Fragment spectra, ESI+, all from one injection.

{"Id": "S1", "Precursor": 496.3414, "ChargeState": "1+", "ms2": [[104.1075, 161, "C5H14NO+"], [125.0013, 52], [155.0126, 24], [184.0736, 481, "C5H15NO4P+"], [185.0800, 42, "C9H13O4+"], [239.2345, 23], [313.2756, 59, "C19H37O3+"], [331.2887, 24], [478.3331, 52], [496.3416, 1000, "C24H51NO7P+ (precursor)"]]}
ID: [M+H]+ of LPC 16:0, C24H50NO7P (rule-based lipid annotation). Elutes at 369 s.

{"Id": "S2", "Precursor": 371.2585, "ChargeState": "1+", "ms2": [[145.0994, 37], [173.1317, 37, "C13H17+"], [185.1313, 27], [211.1484, 36, "C16H19+"], [265.1973, 27], [335.2379, 46, "C24H31O+ (2 H2O lost)"], [353.2460, 170, "C24H33O2+ (H2O lost)"], [354.2484, 35], [355.2614, 43], [371.2577, 1000, "C24H35O3+ (precursor)"]]}
ID: Composition C24H35O3+; not identified further. Confidence 1.00. Elutes at 270 s.

{"Id": "S3", "Precursor": 834.6114, "ChargeState": "1+", "ms2": [[355.2640, 1000, "C24H35O2+"], [356.2673, 266], [373.2743, 528, "C24H37O3+"], [374.2782, 140], [426.3217, 371, "C24H44NO5+"], [427.3262, 104], [431.2779, 985, "C26H39O5+"], [432.2809, 137], [817.5855, 177, "C48H81O10+ (NH3 lost)"], [818.5877, 107, "C48H82O10+•"]]}
ID: Composition C48H84NO10+; not identified further. Class: Steroids and steroid derivatives. Confidence 0.97. Elutes at 272 s.

{"Id": "S4", "Precursor": 839.5664, "ChargeState": "1+", "ms2": [[355.2646, 146, "C24H35O2+"], [356.2674, 91], [373.2743, 62, "C24H37O3+"], [374.2779, 48], [427.3250, 52], [431.2776, 1000], [432.2812, 252], [449.2876, 71], [632.4133, 45], [839.5666, 232, "C48H80NaO10+ (precursor)"]]}
ID: Composition C48H80NaO10+; not identified further. Class: Steroids and steroid derivatives. Confidence 1.00. Elutes at 273 s.

{"Id": "S5", "Precursor": 283.2643, "ChargeState": "1+", "ms2": [[83.0853, 318, "C6H11+"], [85.1009, 326, "C6H13+"], [95.0853, 291, "C7H11+"], [97.1004, 354, "C7H13+"], [135.1160, 519, "C10H15+"], [139.1115, 340, "C9H15O+"], [153.1279, 396, "C10H17O+"], [167.1437, 291, "C11H19O+"], [247.2434, 740, "C18H31+ (2 H2O lost)"], [265.2535, 1000, "C18H33O+ (H2O lost)"]]}
ID: Composition C18H35O2+; not identified further. May be an in-source fragment. Confidence 1.00. Elutes at 379 s.

{"Id": "S6", "Precursor": 785.5933, "ChargeState": "1+", "ms2": [[161.1325, 30], [175.1486, 31], [195.1391, 32], [215.1801, 28], [275.2018, 33], [357.2787, 1000, "C24H37O2+"], [358.2831, 295], [359.2859, 46], [375.2887, 132, "C24H39O3+"], [376.2934, 41]]}
ID: Composition C48H81O8+; not identified further. Class: Steroids and steroid derivatives. Confidence 1.00. Elutes at 312 s.
Ranked candidates for C24H40O4 [2M+H]+: ChenoDeoxyCholic acid, CC(CCC(=O)O)C1CCC2C3C(O)CC4CC(O)CCC4(C)C3CCC12C 0.30 | Hyodeoxycholic acid, CC(CCC(=O)O)C1CCC2C3CC(O)C4CC(O)CCC4(C)C3CCC12C 0.06 | something else 0.64

{"Id": "S7", "Precursor": 454.2941, "ChargeState": "1+", "ms2": [[140.0680, 90], [209.0770, 71], [216.0406, 82], [239.0896, 86], [243.9175, 79], [313.2152, 69, "C14H34O5P+"], [313.2744, 1000, "C19H37O3+"], [330.2064, 73], [348.0216, 69], [454.2892, 116, "C21H45NO7P+ (precursor)"]]}
ID: [M+H]+ of LPE 16:0, C21H44NO7P (rule-based lipid annotation). Elutes at 346 s.

{"Id": "S8", "Precursor": 454.2945, "ChargeState": "1+", "ms2": [[117.9967, 88], [140.0653, 132], [282.0766, 72], [311.2482, 72], [313.2744, 1000, "C19H37O3+"], [314.2728, 152], [432.7764, 64], [435.3523, 70], [441.3074, 62], [452.2751, 98]]}
ID: [M+H]+ of LPE 16:0, C21H44NO7P (rule-based lipid annotation). Elutes at 347 s.

{"Id": "S9", "Precursor": 593.3342, "ChargeState": "1+", "ms2": [[180.1015, 790, "C10H14NO2+"], [181.1051, 59], [301.1559, 89, "C17H21N2O3+"], [303.1709, 1000, "C17H23N2O3+"], [304.1730, 234], [343.1642, 181, "C19H23N2O4+"], [344.1743, 62, "C22H22N3O+"], [468.2517, 156], [591.3193, 83], [593.3323, 224, "C33H45N4O6+ (precursor)"]]}
ID: Ion C33H45N4O6+, likely [M+H]+ of C33H44N4O6; structure open. Class: Tetrapyrroles and derivatives. Confidence 0.99. Elutes at 282 s.
Ranked candidates for C33H44N4O6 [M+H]+: Urobilinogen, CCC1=C(C)C(Cc2[nH]c(Cc3[nH]c(CC4NC(=O)C(C)=C4CC)c(C)c3CCC(=O)O)c(CCC(=O)O)c2C)NC1=O 0.47 | CCC1=C(C)C(Cc2[nH]c(Cc3[nH]c(CC4NC(=O)C(CC)=C4C)c(C)c3CCC(=O)O)c(CCC(=O)O)c2C)NC1=O 0.14 | something else 0.39

{"Id": "S10", "Precursor": 409.2955, "ChargeState": "1+", "ms2": [[133.1019, 100, "C10H13+"], [147.1148, 71], [159.1159, 102, "C12H15+"], [161.1292, 72], [215.1792, 71, "C16H23+"], [337.2593, 84], [355.2637, 1000, "C24H35O2+ (3 H2O lost)"], [356.2630, 162], [373.2754, 585, "C24H37O3+ (2 H2O lost)"], [374.2762, 112]]}
ID: Composition C24H41O5+; not identified further. Class: Steroids and steroid derivatives. Confidence 1.00. Elutes at 267 s.
Ranked candidates for C24H40O5 [M+H]+: Muricholic acid, CC(CCC(=O)O)C1CCC2C3C(O)C(O)C4CC(O)CCC4(C)C3CCC12C 0.26 | cholic acid, CC(CCC(=O)O)C1CCC2C3C(O)CC4CC(O)CCC4(C)C3CC(O)C12C 0.06 | CC(CCC(=O)O)C1CC(O)C2C3CCC4CC(O)CCC4(C)C3C(O)CC12C 0.05 | 1beta,3alpha,7alpha-Trihydroxy-5beta-cholan-24-oic Acid, CC(CCC(=O)O)C1CCC2C3C(O)CC4CC(O)CC(O)C4(C)C3CCC12C 0.03 | something else 0.60

{"Id": "S11", "Precursor": 817.5847, "ChargeState": "1+", "ms2": [[213.1636, 42, "C16H21+"], [337.2529, 44, "C24H33O+"], [355.2640, 1000, "C24H35O2+"], [356.2671, 250], [373.2744, 623, "C24H37O3+"], [374.2781, 163], [391.2853, 50, "C24H39O4+"], [799.5746, 82, "C48H79O9+ (H2O lost)"], [800.5781, 46], [817.5850, 274, "C48H81O10+ (precursor)"]]}
ID: Composition C48H81O10+; not identified further. Class: Steroids and steroid derivatives. Confidence 1.00. Elutes at 272 s.

{"Id": "S12", "Precursor": 283.2644, "ChargeState": "1+", "ms2": [[85.1014, 311, "C6H13+"], [97.1016, 349, "C7H13+"], [135.1171, 300, "C10H15+"], [139.1115, 317, "C9H15O+"], [149.1322, 318, "C11H17+"], [153.1282, 309, "C10H17O+"], [163.1490, 298], [167.1431, 395, "C11H19O+"], [247.2430, 720, "C18H31+ (2 H2O lost)"], [265.2542, 1000, "C18H33O+ (H2O lost)"]]}
ID: Composition C18H35O2+; not identified further. May be an in-source fragment. Confidence 1.00. Elutes at 380 s.

{"Id": "S13", "Precursor": 391.2843, "ChargeState": "1+", "ms2": [[227.1432, 115], [227.1782, 125], [309.2597, 144], [337.2544, 354, "C24H33O+ (3 H2O lost)"], [338.2575, 156], [355.2622, 1000, "C24H35O2+ (2 H2O lost)"], [356.2685, 148], [373.2755, 561, "C24H37O3+ (H2O lost)"], [374.2740, 285], [391.2886, 130, "C24H39O4+ (precursor)"]]}
ID: Composition C24H39O4+; not identified further. Class: Steroids and steroid derivatives. Confidence 1.00. Elutes at 293 s.
Ranked candidates for C24H38O4 [M+H]+: 3a,7k-chenodeoxy-cholic-acid, CC(CCC(=O)O)C1CCC2C3C(=O)CC4CC(O)CCC4(C)C3CCC12C 0.30 | 3beta-Hydroxy-11-oxo-5beta-cholan-24-oic Acid, CC(CCC(=O)O)C1CCC2C3CCC4CC(O)CCC4(C)C3C(=O)CC12C 0.06 | 7alpha-hydroxy-3-oxo-5beta-cholan-24-oate, CC(CCC(=O)O)C1CCC2C3C(O)CC4CC(=O)CCC4(C)C3CCC12C 0.03 | something else 0.61

{"Id": "S14", "Precursor": 454.2931, "ChargeState": "1+", "ms2": [[99.0802, 65, "C6H11O+"], [125.0049, 99], [140.0716, 74, "C7H10NO2+"], [311.2570, 133, "C19H35O3+"], [313.2229, 146], [313.2751, 1000, "C19H37O3+"], [314.2751, 489], [321.1705, 67], [437.3794, 74], [452.3228, 110]]}
ID: lysophosphatidylethanolamine; LPE 16:0; C21H44NO7P; [M+H]+. Elutes at 348 s.

{"Id": "S15", "Precursor": 593.3339, "ChargeState": "1+", "ms2": [[164.0695, 119, "C7H8N4O+•"], [180.1022, 1000, "C10H14NO2+"], [181.1064, 159], [301.1564, 114, "C17H21N2O3+"], [303.1721, 935, "C17H23N2O3+"], [304.1737, 175], [343.1664, 259, "C19H23N2O4+"], [344.1715, 154, "C19H24N2O4+•"], [468.2503, 142, "C26H34N3O5+"], [593.3310, 197, "C33H45N4O6+ (precursor)"]]}
ID: Ion C33H45N4O6+, likely [M+H]+ of C33H44N4O6; structure open. Class: Tetrapyrroles and derivatives. Confidence 0.97. Elutes at 283 s.
Ranked candidates for C33H44N4O6 [M+H]+: Urobilinogen, CCC1=C(C)C(Cc2[nH]c(Cc3[nH]c(CC4NC(=O)C(C)=C4CC)c(C)c3CCC(=O)O)c(CCC(=O)O)c2C)NC1=O 0.47 | CCC1=C(C)C(Cc2[nH]c(Cc3[nH]c(CC4NC(=O)C(CC)=C4C)c(C)c3CCC(=O)O)c(CCC(=O)O)c2C)NC1=O 0.14 | something else 0.39

{"Id": "S16", "Precursor": 407.2795, "ChargeState": "1+", "ms2": [[213.1630, 142, "C16H21+"], [243.1380, 159], [307.2428, 215, "C23H31+"], [335.2396, 124], [353.2470, 1000, "C24H33O2+ (3 H2O lost)"], [354.2511, 184], [371.2576, 416, "C24H35O3+ (2 H2O lost)"], [389.2699, 613, "C24H37O4+ (H2O lost)"], [390.2749, 148], [407.2785, 176, "C24H39O5+ (precursor)"]]}
ID: Level 3: C24H38O5 | [M+H]+ | 3-alpha-7-beta-12-keto or isomer | CC(CCC(=O)O)C1CCC2C3C(O)CC4CC(O)CCC4(C)C3CC(=O)C12C Ambiguous: 7-Ketodeoxycholic acid (CC(CCC(=O)O)C1CCC2C3C(=O)CC4CC(O)CCC4(C)C3CC(O)C12C) fits too. Class: Lipids and lipid-like molecules > Steroids and steroid derivatives. Elutes at 256 s.

{"Id": "S17", "Precursor": 474.0976, "ChargeState": "1+", "ms2": [[276.0947, 203], [327.0813, 350, "C13H15N2O8+"], [346.0305, 572, "C11H9FN3O9+"], [348.0307, 302, "C16H8F2NO6+"], [454.0874, 484, "C18H17FN3O10+ (HF lost)"], [455.0887, 208], [456.0871, 1000, "C18H16F2N3O9+ (H2O lost)"], [457.0904, 428], [472.1008, 334], [474.0994, 297, "C18H18F2N3O10+ (precursor)"]]}
ID: Ion C18H18F2N3O10+; neutral C18H17F2N3O10, RDBE 11; structure open. Elutes at 348 s.

{"Id": "S18", "Precursor": 454.2938, "ChargeState": "1+", "ms2": [[142.0254, 33], [216.0608, 41], [282.2809, 81, "C18H36NO+"], [313.2749, 1000, "C19H37O3+"], [314.2786, 245], [315.2828, 47], [393.2430, 102], [436.2831, 209, "C21H43NO6P+ (H2O lost)"], [437.2876, 50], [454.2959, 573]]}
ID: Lipid: LPE 16:0 (C21H44NO7P, [M+H]+). Elutes at 359 s.

{"Id": "S19", "Precursor": 300.2906, "ChargeState": "1+", "ms2": [[99.0867, 85], [161.9986, 105], [252.2663, 241], [255.1830, 80], [257.1321, 77], [275.2651, 88], [282.2780, 1000, "C18H36NO+ (H2O lost)"], [283.2827, 202], [284.2830, 77], [293.9158, 97]]}
ID: Composition C18H38NO2+; not identified further. Confidence 1.00. Elutes at 324 s.

{"Id": "S20", "Precursor": 593.3348, "ChargeState": "1+", "ms2": [[180.1022, 633, "C10H14NO2+"], [181.1043, 80], [301.1527, 101, "C14H23NO6+•"], [303.1705, 1000, "C17H23N2O3+"], [304.1719, 178], [343.1675, 157], [344.1724, 69], [468.2507, 210, "C26H34N3O5+"], [469.2568, 64], [593.3339, 208, "C33H45N4O6+ (precursor)"]]}
ID: Ion C33H45N4O6+, likely [M+H]+ of C33H44N4O6; structure open. Class: Tetrapyrroles and derivatives. Confidence 0.99. Elutes at 281 s.
Ranked candidates for C33H44N4O6 [M+H]+: Urobilinogen, CCC1=C(C)C(Cc2[nH]c(Cc3[nH]c(CC4NC(=O)C(C)=C4CC)c(C)c3CCC(=O)O)c(CCC(=O)O)c2C)NC1=O 0.47 | CCC1=C(C)C(Cc2[nH]c(Cc3[nH]c(CC4NC(=O)C(CC)=C4C)c(C)c3CCC(=O)O)c(CCC(=O)O)c2C)NC1=O 0.14 | something else 0.39

{"Id": "S21", "Precursor": 496.3432, "ChargeState": "1+", "ms2": [[104.1058, 128], [123.1161, 35, "C9H15+"], [124.9993, 72, "C2H6O4P+"], [184.0738, 615, "C5H15NO4P+"], [185.0762, 63], [239.2381, 119, "C16H31O+"], [313.2687, 78], [314.2795, 73], [478.3343, 79], [496.3407, 1000, "C24H51NO7P+ (precursor)"]]}
ID: [M+H]+ of LPC 16:0, C24H50NO7P (rule-based lipid annotation). Elutes at 368 s.

{"Id": "S22", "Precursor": 454.2939, "ChargeState": "1+", "ms2": [[142.0246, 32], [216.0604, 44], [282.2791, 57, "C18H36NO+"], [283.2803, 24], [313.2737, 1000, "C19H37O3+"], [314.2784, 281], [393.2372, 91], [436.2852, 211], [437.2859, 49], [454.2922, 448, "C21H45NO7P+ (precursor)"]]}
ID: Lipid: LPE 16:0 (C21H44NO7P, [M+H]+). Elutes at 358 s.

{"Id": "S23", "Precursor": 391.2846, "ChargeState": "1+", "ms2": [[159.1167, 94, "C12H15+"], [185.1331, 93], [319.2492, 84], [337.2528, 537, "C24H33O+ (3 H2O lost)"], [338.2567, 88], [355.2616, 1000, "C24H35O2+ (2 H2O lost)"], [356.2667, 224], [373.2758, 912, "C24H37O3+ (H2O lost)"], [374.2708, 128], [391.2896, 113]]}
ID: C24H38O4, [M+H]+: 3a,7k-chenodeoxy-cholic-acid or an isomer (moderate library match). O=C(O)CCC(C)C1CCC2C3C(=O)CC4CC(O)CCC4(C)C3CCC12C. Compound class: Lipids and lipid-like molecules / Steroids and steroid derivatives. Elutes at 294 s.

{"Id": "S24", "Precursor": 593.3333, "ChargeState": "1+", "ms2": [[180.1019, 998, "C10H14NO2+"], [181.1048, 96], [301.1555, 192, "C17H21N2O3+"], [303.1703, 1000, "C17H23N2O3+"], [304.1718, 187], [343.1658, 234, "C19H23N2O4+"], [344.1706, 130, "C14H24N4O6+•"], [468.2489, 215, "C26H34N3O5+"], [591.3186, 118], [593.3333, 286, "C33H45N4O6+ (precursor)"]]}
ID: Ion C33H45N4O6+, likely [M+H]+ of C33H44N4O6; structure open. Class: Tetrapyrroles and derivatives. Confidence 0.99. Elutes at 280 s.
Ranked candidates for C33H44N4O6 [M+H]+: Urobilinogen, CCC1=C(C)C(Cc2[nH]c(Cc3[nH]c(CC4NC(=O)C(C)=C4CC)c(C)c3CCC(=O)O)c(CCC(=O)O)c2C)NC1=O 0.47 | CCC1=C(C)C(Cc2[nH]c(Cc3[nH]c(CC4NC(=O)C(CC)=C4C)c(C)c3CCC(=O)O)c(CCC(=O)O)c2C)NC1=O 0.14 | something else 0.39

{"Id": "S25", "Precursor": 834.6113, "ChargeState": "1+", "ms2": [[355.2635, 1000, "C24H35O2+"], [356.2674, 243], [373.2741, 547, "C24H37O3+"], [374.2767, 128], [426.3215, 442, "C24H44NO5+"], [427.3257, 112], [431.2778, 854, "C26H39O5+"], [432.2819, 112], [817.5831, 247, "C48H81O10+ (NH3 lost)"], [818.5878, 128, "C48H82O10+•"]]}
ID: Composition C48H84NO10+; not identified further. Class: Steroids and steroid derivatives. Confidence 0.97. Elutes at 273 s.

{"Id": "S26", "Precursor": 817.5847, "ChargeState": "1+", "ms2": [[213.1639, 41, "C16H21+"], [337.2533, 41, "C24H33O+"], [355.2638, 1000, "C24H35O2+"], [356.2670, 260], [373.2742, 723, "C24H37O3+"], [374.2778, 188], [391.2844, 64, "C24H39O4+"], [799.5743, 104, "C48H79O9+ (H2O lost)"], [800.5775, 53], [817.5849, 360, "C48H81O10+ (precursor)"]]}
ID: Composition C48H81O10+; not identified further. Class: Steroids and steroid derivatives. Confidence 1.00. Elutes at 273 s.

{"Id": "S27", "Precursor": 807.5774, "ChargeState": "1+", "ms2": [[357.2810, 113, "C24H37O2+"], [358.2803, 61], [415.2808, 1000, "C24H40NaO4+"], [416.2873, 223], [417.2922, 41], [431.2340, 26], [433.2933, 296], [434.2956, 91], [449.2637, 39], [807.5748, 26, "C48H80NaO8+ (precursor)"]]}
ID: Composition C48H80NaO8+; not identified further. Class: Steroids and steroid derivatives. Confidence 1.00. Elutes at 311 s.

{"Id": "S28", "Precursor": 454.2935, "ChargeState": "1+", "ms2": [[155.0135, 33], [216.0606, 34], [282.2803, 94, "C18H36NO+"], [313.2742, 1000, "C19H37O3+"], [314.2784, 218], [315.2842, 51], [393.2398, 78, "C19H38O6P+ (C2H7NO lost)"], [436.2822, 186, "C21H43NO6P+ (H2O lost)"], [437.2948, 33], [454.2960, 527, "C21H45NO7P+ (precursor)"]]}
ID: lysophosphatidylethanolamine; LPE 16:0; C21H44NO7P; [M+H]+. Elutes at 357 s.

{"Id": "S29", "Precursor": 785.5943, "ChargeState": "1+", "ms2": [[161.1309, 32], [195.1371, 33], [201.1627, 35], [215.1790, 29], [275.2004, 33], [357.2785, 1000, "C24H37O2+"], [358.2832, 305], [359.2864, 30], [375.2876, 158, "C24H39O3+"], [376.2921, 37]]}
ID: Composition C48H81O8+; not identified further. Class: Steroids and steroid derivatives. Confidence 1.00. Elutes at 311 s.
Ranked candidates for C24H40O4 [2M+H]+: ChenoDeoxyCholic acid, CC(CCC(=O)O)C1CCC2C3C(O)CC4CC(O)CCC4(C)C3CCC12C 0.30 | Hyodeoxycholic acid, CC(CCC(=O)O)C1CCC2C3CC(O)C4CC(O)CCC4(C)C3CCC12C 0.06 | something else 0.64

{"Id": "S30", "Precursor": 839.5665, "ChargeState": "1+", "ms2": [[355.2640, 147, "C24H35O2+"], [356.2673, 99], [373.2747, 54, "C24H37O3+"], [374.2776, 49], [431.2777, 1000], [432.2810, 259], [433.2831, 45], [449.2881, 68], [632.4160, 46], [839.5670, 249, "C48H80NaO10+ (precursor)"]]}
ID: Composition C48H80NaO10+; not identified further. Class: Steroids and steroid derivatives. Confidence 1.00. Elutes at 272 s.

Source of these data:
Organism or sample type: Homo sapiens
Instrument: impact
Sample metadata: clinical group: healthy; method: C18 reverse phase, ESI positive, Maxis Impact HD; time: day 18; extract: ethanol-water (9:1); material: feces
Study: Malawi Legume Study
Accession: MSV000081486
